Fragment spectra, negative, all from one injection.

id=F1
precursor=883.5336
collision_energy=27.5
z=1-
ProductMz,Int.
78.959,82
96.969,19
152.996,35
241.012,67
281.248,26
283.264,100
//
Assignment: Ion C47H80O13P-, likely [M-H]- of C47H81O13P; structure open. Class: Glycerophospholipids.
Peaks: 78.959 O3P-; 96.969 H2O4P-; 152.996 C3H6O5P-; 241.012 C6H10O8P-; 281.248 C18H33O2-; 283.264 C18H35O2-

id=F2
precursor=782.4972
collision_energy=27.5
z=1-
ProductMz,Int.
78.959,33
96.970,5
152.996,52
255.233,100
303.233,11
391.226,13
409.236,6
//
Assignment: Ion C42H73NO10P-, likely [M-H]- of C42H74NO10P; structure open. Class: Glycerophospholipids.
Peaks: 78.959 O3P-; 96.970 H2O4P-; 152.996 C3H6O5P-; 255.233 C16H31O2-; 303.233 C20H31O2-; 391.226 C19H36O6P-; 409.236 C19H38O7P-

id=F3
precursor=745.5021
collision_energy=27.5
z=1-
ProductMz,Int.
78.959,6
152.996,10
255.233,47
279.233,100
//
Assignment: Ion C40H74O10P-, likely [M-H]- of C40H75O10P; structure open. Class: Glycerophospholipids.
Peaks: 78.959 O3P-; 152.996 C3H6O5P-; 255.233 C16H31O2-; 279.233 C18H31O2-

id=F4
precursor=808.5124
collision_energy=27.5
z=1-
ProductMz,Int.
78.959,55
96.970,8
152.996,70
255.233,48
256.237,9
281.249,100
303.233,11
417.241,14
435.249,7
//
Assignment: Ion C44H75NO10P-, likely [M-H]- of C44H76NO10P; structure open. Class: Glycerophospholipids.
Peaks: 78.959 O3P-; 96.970 H2O4P-; 152.996 C3H6O5P-; 255.233 C16H31O2-; 281.249 C18H33O2-; 303.233 C20H31O2-; 417.241 C21H38O6P-

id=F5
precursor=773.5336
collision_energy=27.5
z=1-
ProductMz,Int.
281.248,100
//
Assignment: Lipid: PG 18:1_18:1 (C42H79O10P, [M-H]-).
Peaks: 281.248 C18H33O2-

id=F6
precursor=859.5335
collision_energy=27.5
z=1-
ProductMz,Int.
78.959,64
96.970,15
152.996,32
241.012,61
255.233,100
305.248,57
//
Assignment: Fragments are those of a phosphatidylinositol. Mass fits PI 16:0_20:3, C45H81O13P, as [M-H]-. Chain lengths come from the fragments; sn-positions and double-bond positions are open.
Peaks: 78.959 O3P-; 96.970 H2O4P-; 152.996 C3H6O5P-; 241.012 C6H10O8P-; 255.233 C16H31O2-; 305.248 C20H33O2-

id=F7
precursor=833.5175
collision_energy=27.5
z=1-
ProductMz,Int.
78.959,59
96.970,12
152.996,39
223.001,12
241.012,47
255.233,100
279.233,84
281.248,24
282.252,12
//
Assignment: Lipid: PI 16:0_18:2 (C43H79O13P, [M-H]-).
Peaks: 78.959 O3P-; 96.970 H2O4P-; 152.996 C3H6O5P-; 223.001 C6H8O7P-; 241.012 C6H10O8P-; 255.233 C16H31O2-; 279.233 C18H31O2-; 281.248 C18H33O2-

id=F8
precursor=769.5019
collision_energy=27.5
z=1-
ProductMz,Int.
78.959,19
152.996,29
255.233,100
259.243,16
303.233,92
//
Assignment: Head-group and chain ions give phosphatidylglycerol (or its isomer BMP): PG 16:0_20:4, C42H75O10P, [M-H]-.
Peaks: 78.959 O3P-; 152.996 C3H6O5P-; 255.233 C16H31O2-; 259.243 C19H31-; 303.233 C20H31O2-
